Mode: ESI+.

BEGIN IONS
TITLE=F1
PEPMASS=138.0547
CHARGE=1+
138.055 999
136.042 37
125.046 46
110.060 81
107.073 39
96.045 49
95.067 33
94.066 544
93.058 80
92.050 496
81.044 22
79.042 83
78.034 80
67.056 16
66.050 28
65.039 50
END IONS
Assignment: Ion formula C7H8NO2+; adduct and structure open. Likely class: Pyridines and derivatives. (p = 1.00). Retention time: 17 s.
Annotated peaks: 65.039 = C5H5+ loss of C2H3NO2; 78.034 = C5H4N+ loss of C2H4O2; 92.050 = C6H6N+ loss of CH2O2; 94.066 = C6H8N+ loss of CO2; 96.045 = C5H6NO+ loss of C2H2O; 110.060 = C6H8NO+ loss of CO; 138.055 = C7H8NO2+ precursor

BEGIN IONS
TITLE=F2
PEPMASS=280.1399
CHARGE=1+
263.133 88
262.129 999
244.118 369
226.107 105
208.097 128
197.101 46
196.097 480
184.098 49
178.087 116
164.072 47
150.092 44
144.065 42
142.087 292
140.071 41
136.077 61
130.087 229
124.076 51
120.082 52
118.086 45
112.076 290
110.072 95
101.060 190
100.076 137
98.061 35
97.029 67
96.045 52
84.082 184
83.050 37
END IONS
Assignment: Ion C11H22NO7+, likely [M+H]+ of C11H21NO7; structure open. (p = 0.99). Retention time: 17 s.
Annotated peaks: 84.082 = C5H10N+; 96.045 = C5H6NO+; 97.029 = C5H5O2+; 100.076 = C5H10NO+; 101.060 = C5H9O2+; 112.076 = C6H10NO+; 118.086 = C5H12NO2+; 120.082 = C8H10N+; 124.076 = C7H10NO+; 130.087 = C6H12NO2+; 136.077 = C8H10NO+; 140.071 = C7H10NO2+; 142.087 = C7H12NO2+; 144.065 = C6H10NO3+; 150.092 = C9H12NO+; 164.072 = C9H10NO2+; 178.087 = C10H12NO2+; 184.098 = C9H14NO3+ loss of C2H8O4; 196.097 = C10H14NO3+ loss of CH8O4; 208.097 = C11H14NO3+ loss of H8O4; 226.107 = C11H16NO4+ loss of 3 H2O; 244.118 = C11H18NO5+ loss of 2 H2O; 262.129 = C11H20NO6+ loss of H2O
Structure candidates for C11H21NO7 [M+H]+, most likely first: O=C(O)CCCCNCC(=O)C(O)C(O)C(O)CO 0.17; O=CC(NCCCCC(=O)O)C(O)C(O)C(O)CO 0.05; O=C(O)CCCCNCC1(O)OC(CO)C(O)C1O (in silico) 0.03; other 0.75

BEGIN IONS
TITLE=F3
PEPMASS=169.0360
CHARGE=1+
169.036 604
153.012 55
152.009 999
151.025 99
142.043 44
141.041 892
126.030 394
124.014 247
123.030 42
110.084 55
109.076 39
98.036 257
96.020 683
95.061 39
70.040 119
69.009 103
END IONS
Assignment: [M+H]+ of Uric acid (C5H4N4O3); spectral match. c1(=O)[nH]c(=O)[nH]c2[nH]c(=O)[nH]c12 Regioisomers cannot be ruled out by MS2. Retention time: 20 s.
Annotated peaks: 69.009 = C2HN2O+; 96.020 = C3H2N3O+ loss of C2H3NO2; 98.036 = C3H4N3O+ loss of C2HNO2; 123.030 = C4H3N4O+ loss of CH2O2; 124.014 = C4H2N3O2+ loss of CH3NO; 126.030 = C4H4N3O2+ loss of HNCO; 141.041 = C4H5N4O2+ loss of CO; 151.025 = C5H3N4O2+ loss of H2O; 169.036 = C5H5N4O3+ precursor

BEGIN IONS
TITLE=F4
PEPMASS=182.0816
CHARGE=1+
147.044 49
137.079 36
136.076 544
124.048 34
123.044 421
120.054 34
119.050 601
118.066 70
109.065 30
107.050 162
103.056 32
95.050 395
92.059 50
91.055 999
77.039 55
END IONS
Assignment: [M+H]+, C9H11NO3, NC(Cc1ccc(O)cc1)C(=O)O, Tyrosine [level 2] Isomers are not excluded. Retention time: 25 s.
Annotated peaks: 77.039 = C6H5+ phenyl; 91.055 = C7H7+ benzyl/tropylium; 95.050 = C6H7O+ from *c1ccc(O)cc1; 103.056 = C8H7+ loss of CH5NO3; 107.050 = C7H7O+ hydroxybenzyl; 109.065 = C7H9O+ from *Cc1ccc(O)cc1; 118.066 = C8H8N+ loss of CH2O2 + H2O; 119.050 = C8H7O+ loss of CH5NO2; 123.044 = C7H7O2+ loss of C2H5NO; 136.076 = C8H10NO+ tyrosine immonium; 147.044 = C9H7O2+ loss of H2O + NH3

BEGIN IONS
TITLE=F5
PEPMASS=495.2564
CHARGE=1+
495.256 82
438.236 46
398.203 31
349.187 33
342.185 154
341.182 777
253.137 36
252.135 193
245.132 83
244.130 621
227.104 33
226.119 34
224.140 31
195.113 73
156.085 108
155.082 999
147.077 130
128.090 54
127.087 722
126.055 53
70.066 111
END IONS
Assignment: Ion C22H35N6O7+, likely [M+H]+ of C22H34N6O7; structure open. Likely class: Polypeptides. (p = 1.00). Retention time: 36 s.
Annotated peaks: 70.066 = C4H8N+; 126.055 = C6H8NO2+; 127.087 = C6H11N2O+; 147.077 = C5H11N2O3+; 155.082 = C7H11N2O2+; 195.113 = C10H15N2O2+; 244.130 = C10H18N3O4+; 252.135 = C12H18N3O3+; 341.182 = C15H25N4O5+; 438.236 = C20H32N5O6+ loss of C2H3NO; 495.256 = C22H35N6O7+ precursor
Structure candidates for C22H34N6O7 [M+H]+, most likely first: NCC(=O)N1CCCC1C(=O)N1CCCC1C(=O)N1CCCC1C(=O)NC(CCC(N)=O)C(=O)O (in silico) 0.23; other 0.77

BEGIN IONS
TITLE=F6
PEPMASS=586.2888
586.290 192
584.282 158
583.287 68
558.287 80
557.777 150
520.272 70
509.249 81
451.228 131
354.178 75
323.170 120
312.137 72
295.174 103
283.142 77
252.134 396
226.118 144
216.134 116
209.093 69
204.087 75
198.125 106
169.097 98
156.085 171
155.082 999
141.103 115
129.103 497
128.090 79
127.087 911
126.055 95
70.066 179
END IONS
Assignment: Unassigned. Retention time: 48 s.

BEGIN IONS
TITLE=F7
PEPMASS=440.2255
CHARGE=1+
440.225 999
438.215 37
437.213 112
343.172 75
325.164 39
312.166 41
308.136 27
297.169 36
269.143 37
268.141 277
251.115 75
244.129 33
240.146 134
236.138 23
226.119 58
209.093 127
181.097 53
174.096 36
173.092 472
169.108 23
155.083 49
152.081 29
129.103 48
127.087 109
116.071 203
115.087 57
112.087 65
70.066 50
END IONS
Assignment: Ion C18H30N7O6+, likely [M+H]+ of C18H29N7O6; structure open. Likely class: Polypeptides. (p = 0.97). Retention time: 53 s.
Annotated peaks: 70.066 = C4H8N+; 112.087 = C5H10N3+; 115.087 = C5H11N2O+; 116.071 = C5H10NO2+; 127.087 = C6H11N2O+; 129.103 = C6H13N2O+; 152.081 = C7H10N3O+; 155.083 = C7H11N2O2+; 169.108 = C7H13N4O+; 173.092 = C7H13N2O3+; 181.097 = C9H13N2O2+; 209.093 = C10H13N2O3+; 226.119 = C10H16N3O3+; 244.129 = C10H18N3O4+; 251.115 = C11H15N4O3+; 268.141 = C11H18N5O3+; 308.136 = C13H18N5O4+; 312.166 = C13H22N5O4+; 343.172 = C13H23N6O5+ loss of C5H7NO; 440.225 = C18H30N7O6+ precursor
Structure candidates for C18H29N7O6 [M+H]+, most likely first: N=C(N)NCCCC(NC(=O)C1CCC(=O)N1)C(=O)NCC(=O)N1CCCC1C(=O)O (in silico) 0.21; other 0.79

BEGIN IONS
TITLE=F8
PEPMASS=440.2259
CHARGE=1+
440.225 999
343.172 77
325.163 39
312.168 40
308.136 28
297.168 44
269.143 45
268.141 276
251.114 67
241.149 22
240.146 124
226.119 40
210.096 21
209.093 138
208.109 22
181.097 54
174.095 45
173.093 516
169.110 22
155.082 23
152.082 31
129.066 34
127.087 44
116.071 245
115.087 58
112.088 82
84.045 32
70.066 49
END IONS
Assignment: Ion C18H30N7O6+, likely [M+H]+ of C18H29N7O6; structure open. Likely class: Polypeptides. (p = 0.99). Retention time: 57 s.
Annotated peaks: 70.066 = C4H8N+; 84.045 = C4H6NO+; 112.088 = C5H10N3+; 115.087 = C5H11N2O+; 116.071 = C5H10NO2+; 127.087 = C6H11N2O+; 129.066 = C5H9N2O2+; 152.082 = C7H10N3O+; 155.082 = C7H11N2O2+; 173.093 = C7H13N2O3+; 181.097 = C9H13N2O2+; 208.109 = C10H14N3O2+; 209.093 = C10H13N2O3+; 226.119 = C10H16N3O3+; 251.114 = C11H15N4O3+; 268.141 = C11H18N5O3+; 297.168 = C12H21N6O3+; 308.136 = C13H18N5O4+; 312.168 = C13H22N5O4+; 343.172 = C13H23N6O5+ loss of C5H7NO; 440.225 = C18H30N7O6+ precursor
Structure candidates for C18H29N7O6 [M+H]+, most likely first: N=C(N)NCCCC(NC(=O)C1CCC(=O)N1)C(=O)NCC(=O)N1CCCC1C(=O)O (in silico) 0.21; other 0.79

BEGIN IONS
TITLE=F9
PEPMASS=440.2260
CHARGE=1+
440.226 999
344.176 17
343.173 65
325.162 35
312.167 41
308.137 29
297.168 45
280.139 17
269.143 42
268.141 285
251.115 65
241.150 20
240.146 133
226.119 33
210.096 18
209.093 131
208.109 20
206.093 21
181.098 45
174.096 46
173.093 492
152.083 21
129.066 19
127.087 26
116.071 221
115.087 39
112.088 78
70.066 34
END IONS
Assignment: Ion C18H30N7O6+, likely [M+H]+ of C18H29N7O6; structure open. Likely class: Polypeptides. (p = 0.98). Retention time: 59 s.
Annotated peaks: 70.066 = C4H8N+; 112.088 = C5H10N3+; 115.087 = C5H11N2O+; 116.071 = C5H10NO2+; 127.087 = C6H11N2O+; 152.083 = C7H10N3O+; 173.093 = C7H13N2O3+; 181.098 = C9H13N2O2+; 206.093 = C10H12N3O2+; 208.109 = C10H14N3O2+; 209.093 = C10H13N2O3+; 226.119 = C10H16N3O3+; 251.115 = C11H15N4O3+; 268.141 = C11H18N5O3+; 312.167 = C13H22N5O4+; 343.173 = C13H23N6O5+ loss of C5H7NO; 440.226 = C18H30N7O6+ precursor
Structure candidates for C18H29N7O6 [M+H]+, most likely first: N=C(N)NCCCC(NC(=O)C1CCC(=O)N1)C(=O)NCC(=O)N1CCCC1C(=O)O (in silico) 0.21; other 0.79

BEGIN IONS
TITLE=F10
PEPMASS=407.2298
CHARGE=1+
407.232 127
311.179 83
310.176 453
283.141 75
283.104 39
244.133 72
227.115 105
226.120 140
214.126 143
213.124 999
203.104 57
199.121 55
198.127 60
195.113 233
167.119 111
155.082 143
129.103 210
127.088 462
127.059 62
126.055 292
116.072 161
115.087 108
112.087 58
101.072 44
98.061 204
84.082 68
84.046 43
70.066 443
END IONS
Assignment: Ion C20H31N4O5+, likely [M+H]+ of C20H30N4O5; structure open. (p = 0.93). Retention time: 76 s.
Annotated peaks: 70.066 = C4H8N+; 84.082 = C5H10N+; 98.061 = C5H8NO+; 101.072 = C4H9N2O+; 112.087 = C5H10N3+; 115.087 = C5H11N2O+; 116.072 = C5H10NO2+; 126.055 = C6H8NO2+; 127.088 = C6H11N2O+; 129.103 = C6H13N2O+; 155.082 = C7H11N2O2+; 167.119 = C9H15N2O+; 195.113 = C10H15N2O2+; 198.127 = C14H16N+; 203.104 = C8H15N2O4+; 213.124 = C10H17N2O3+; 226.120 = C10H16N3O3+; 227.115 = C9H15N4O3+; 244.133 = C15H18NO2+; 283.141 = C12H19N4O4+; 310.176 = C15H24N3O4+ loss of C5H7NO; 407.232 = C20H31N4O5+ precursor
Structure candidates for C20H30N4O5 [M+H]+, most likely first: O=C(O)C1CCCN1C(=O)C1CCCN1C(=O)C1CCCN1C(=O)C1CCCN1 (in silico) 0.22; O=C(OC(=O)C1CCCN1C(=O)C1CCCN1)C1CCCN1C(=O)C1CCCN1 0.04; other 0.74

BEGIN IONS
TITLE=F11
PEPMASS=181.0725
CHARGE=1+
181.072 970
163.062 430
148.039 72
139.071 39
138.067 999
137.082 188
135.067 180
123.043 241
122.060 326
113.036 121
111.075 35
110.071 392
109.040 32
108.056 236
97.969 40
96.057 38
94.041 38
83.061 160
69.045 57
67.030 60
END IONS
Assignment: Theobromine, C7H8N4O2, [M+H]+, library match (level 2). SMILES Cn1cnc2c1c(=O)[nH]c(=O)n2C Isomers are not excluded. Retention time: 82 s.
Annotated peaks: 67.030 = C3H3N2+; 69.045 = C3H5N2+; 83.061 = C4H7N2+ loss of C3H2N2O2; 108.056 = C5H6N3+ loss of C2H3NO2; 109.040 = C5H5N2O+ loss of C2H4N2O; 110.071 = C5H8N3+ loss of C2HNO2; 113.036 = C4H5N2O2+ loss of C3H4N2; 135.067 = C6H7N4+ loss of CH2O2; 137.082 = C6H9N4+ loss of CO2; 138.067 = C6H8N3O+ loss of HNCO; 163.062 = C7H7N4O+ loss of H2O; 181.072 = C7H9N4O2+ precursor

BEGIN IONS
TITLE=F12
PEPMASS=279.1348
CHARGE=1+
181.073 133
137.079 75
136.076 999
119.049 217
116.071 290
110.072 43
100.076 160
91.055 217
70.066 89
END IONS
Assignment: Tentative: tyrosyl-proline (C14H18N2O4, [M+H]+), NC(Cc1ccc(O)cc1)C(=O)N1CCCC1C(=O)O, or a close isomer. Belongs to Organic acids and derivatives > Carboxylic acids and derivatives. Retention time: 85 s.
Annotated peaks: 70.066 = C4H8N+; 91.055 = C7H7+; 116.071 = C5H10NO2+; 119.049 = C8H7O+; 136.076 = C8H10NO+

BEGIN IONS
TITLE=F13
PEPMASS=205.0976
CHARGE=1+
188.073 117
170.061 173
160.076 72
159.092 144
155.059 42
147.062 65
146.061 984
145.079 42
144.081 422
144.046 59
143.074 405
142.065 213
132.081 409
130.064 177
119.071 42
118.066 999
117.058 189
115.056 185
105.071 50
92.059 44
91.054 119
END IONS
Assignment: Level 2: Tryptophan | C11H12N2O2 | [M+H]+ | NC(Cc1c[nH]c2ccccc12)C(=O)O. Class: Organoheterocyclic compounds / Indoles and derivatives. Retention time: 92 s.
Annotated peaks: 91.054 = C7H7+; 118.066 = C8H8N+ from *c1c[nH]c2ccccc12; 130.064 = C9H8N+ indolylmethyl (quinolinium); 132.081 = C9H10N+ from *Cc1c[nH]c2ccccc12; 142.065 = C10H8N+ loss of CH5NO2; 144.081 = C10H10N+ loss of CH3NO2; 146.061 = C9H8NO+ loss of C2H5NO; 159.092 = C10H11N2+ tryptophan immonium; 170.061 = C11H8NO+ loss of H2O + NH3

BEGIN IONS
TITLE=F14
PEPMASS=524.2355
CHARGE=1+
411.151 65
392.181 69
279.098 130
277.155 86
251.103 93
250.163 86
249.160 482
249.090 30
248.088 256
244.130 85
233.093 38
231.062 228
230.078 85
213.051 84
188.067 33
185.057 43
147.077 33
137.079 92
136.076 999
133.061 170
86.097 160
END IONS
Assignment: Ion C23H34N5O9+, likely [M+H]+ of C23H33N5O9; structure open. (p = 1.00). Retention time: 103 s.
Annotated peaks: 86.097 = C5H12N+; 133.061 = C4H9N2O3+; 136.076 = C8H10NO+; 185.057 = C7H9N2O4+; 213.051 = C8H9N2O5+; 230.078 = C8H12N3O5+; 231.062 = C8H11N2O6+; 244.130 = C10H18N3O4+; 248.088 = C8H14N3O6+; 249.160 = C14H21N2O2+; 251.103 = C12H15N2O4+; 277.155 = C15H21N2O3+; 279.098 = C13H15N2O5+; 411.151 = C17H23N4O8+

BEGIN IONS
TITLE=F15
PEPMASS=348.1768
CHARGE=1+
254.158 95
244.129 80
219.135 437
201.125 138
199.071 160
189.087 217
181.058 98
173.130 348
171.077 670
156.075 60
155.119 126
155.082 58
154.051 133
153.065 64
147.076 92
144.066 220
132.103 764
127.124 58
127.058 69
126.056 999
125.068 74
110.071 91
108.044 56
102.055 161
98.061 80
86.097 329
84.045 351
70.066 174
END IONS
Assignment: Ion C14H26N3O7+, likely [M+H]+ of C14H25N3O7; structure open. Likely class: Polypeptides. (p = 0.97). Retention time: 113 s.
Annotated peaks: 70.066 = C4H8N+; 84.045 = C4H6NO+; 86.097 = C5H12N+; 98.061 = C5H8NO+; 102.055 = C4H8NO2+; 108.044 = C6H6NO+; 110.071 = C5H8N3+; 126.056 = C6H8NO2+; 127.124 = C7H15N2+; 132.103 = C6H14NO2+; 144.066 = C6H10NO3+; 147.076 = C5H11N2O3+; 153.065 = C7H9N2O2+; 154.051 = C7H8NO3+; 155.082 = C7H11N2O2+; 155.119 = C8H15N2O+; 171.077 = C7H11N2O3+; 173.130 = C8H17N2O2+; 189.087 = C7H13N2O4+; 199.071 = C8H11N2O4+; 201.125 = C9H17N2O3+; 219.135 = C9H19N2O4+; 244.129 = C10H18N3O4+; 254.158 = C10H24NO6+ loss of C4H2N2O
Structure candidates for C14H25N3O7 [M+H]+, most likely first: Glu-Ser-Leu, CC(C)CC(NC(=O)C(CO)NC(=O)C(N)CCC(=O)O)C(=O)O 0.10; Glu-Ser-Ile, CCC(C)C(NC(=O)C(CO)NC(=O)C(N)CCC(=O)O)C(=O)O 0.04; other 0.86

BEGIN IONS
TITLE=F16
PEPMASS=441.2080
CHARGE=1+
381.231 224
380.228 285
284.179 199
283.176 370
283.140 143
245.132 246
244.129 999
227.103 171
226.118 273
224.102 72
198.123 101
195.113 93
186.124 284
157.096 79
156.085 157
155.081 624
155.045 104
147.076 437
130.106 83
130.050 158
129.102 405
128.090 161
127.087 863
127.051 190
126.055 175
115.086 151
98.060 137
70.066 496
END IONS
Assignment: Ion C18H29N6O7+, likely [M+H]+ of C18H28N6O7; structure open. (p = 0.93). Retention time: 142 s.
Annotated peaks: 70.066 = C4H8N+; 98.060 = C5H8NO+; 115.086 = C5H11N2O+; 126.055 = C6H8NO2+; 127.051 = C5H7N2O2+; 127.087 = C6H11N2O+; 129.102 = C6H13N2O+; 130.050 = C5H8NO3+; 147.076 = C5H11N2O3+; 155.045 = C6H7N2O3+; 155.081 = C7H11N2O2+; 186.124 = C8H16N3O2+; 195.113 = C10H15N2O2+; 198.123 = C9H16N3O2+; 224.102 = C10H14N3O3+; 226.118 = C10H16N3O3+; 244.129 = C10H18N3O4+; 283.140 = C12H19N4O4+
Structure candidates for C18H28N6O7 [M+H]+, most likely first: NC(=O)CCC(NC(=O)C1CCCN1C(=O)C1CCCN1C(=O)CNC(N)=O)C(=O)O (in silico) 0.17; other 0.83

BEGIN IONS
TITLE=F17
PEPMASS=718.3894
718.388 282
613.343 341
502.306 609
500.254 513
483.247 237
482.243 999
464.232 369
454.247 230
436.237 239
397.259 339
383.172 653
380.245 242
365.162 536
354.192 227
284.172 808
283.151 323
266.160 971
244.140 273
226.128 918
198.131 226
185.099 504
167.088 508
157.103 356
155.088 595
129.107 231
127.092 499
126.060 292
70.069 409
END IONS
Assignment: No annotation. Retention time: 179 s.

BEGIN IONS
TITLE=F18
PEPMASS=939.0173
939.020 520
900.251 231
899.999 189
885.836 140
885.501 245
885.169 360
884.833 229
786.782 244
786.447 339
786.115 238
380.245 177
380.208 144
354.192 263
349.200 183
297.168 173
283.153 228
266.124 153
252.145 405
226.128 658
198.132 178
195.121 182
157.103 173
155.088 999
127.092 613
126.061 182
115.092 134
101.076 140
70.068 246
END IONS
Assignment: No annotation. Retention time: 179 s.

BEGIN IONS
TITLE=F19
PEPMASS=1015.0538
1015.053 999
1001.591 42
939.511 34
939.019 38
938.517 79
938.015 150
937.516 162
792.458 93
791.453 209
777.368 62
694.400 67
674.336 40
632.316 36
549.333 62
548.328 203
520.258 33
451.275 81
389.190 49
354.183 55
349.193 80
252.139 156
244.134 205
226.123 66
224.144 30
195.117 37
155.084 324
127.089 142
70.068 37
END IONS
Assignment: No confident match or formula. Retention time: 185 s.

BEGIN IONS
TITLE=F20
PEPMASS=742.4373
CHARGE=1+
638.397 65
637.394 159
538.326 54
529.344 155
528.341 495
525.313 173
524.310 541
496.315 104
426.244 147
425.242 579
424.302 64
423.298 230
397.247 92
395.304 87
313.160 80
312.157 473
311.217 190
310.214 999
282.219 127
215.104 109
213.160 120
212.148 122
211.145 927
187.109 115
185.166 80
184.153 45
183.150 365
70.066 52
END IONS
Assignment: Ion C34H60N7O11+, likely [M+H]+ of C34H59N7O11; structure open. (p = 0.96). Retention time: 226 s.
Annotated peaks: 70.066 = C4H8N+; 183.150 = C10H19N2O+; 185.166 = C10H21N2O+; 187.109 = C8H15N2O3+; 211.145 = C11H19N2O2+; 213.160 = C11H21N2O2+; 310.214 = C16H28N3O3+; 637.394 = C31H53N6O8+

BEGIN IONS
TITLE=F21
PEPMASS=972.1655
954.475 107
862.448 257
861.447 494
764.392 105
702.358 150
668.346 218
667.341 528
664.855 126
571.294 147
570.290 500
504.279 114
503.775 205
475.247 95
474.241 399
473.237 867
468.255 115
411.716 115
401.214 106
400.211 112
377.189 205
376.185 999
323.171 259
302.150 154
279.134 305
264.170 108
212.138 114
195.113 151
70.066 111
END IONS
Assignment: Unknown. Retention time: 262 s.

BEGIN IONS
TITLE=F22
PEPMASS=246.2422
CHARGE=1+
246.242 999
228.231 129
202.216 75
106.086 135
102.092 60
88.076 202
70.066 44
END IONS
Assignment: Ion formula C14H32NO2+; adduct and structure open. (p = 1.00). Retention time: 281 s.
Annotated peaks: 202.216 = C12H28NO+ loss of C2H4O; 246.242 = C14H32NO2+ precursor

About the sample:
Organism: Homo sapiens
Instrument: maXis
Material: saliva
Extract: methanol
Time: time point 4
Title: SEED - Saliva Metabolomics
Accession: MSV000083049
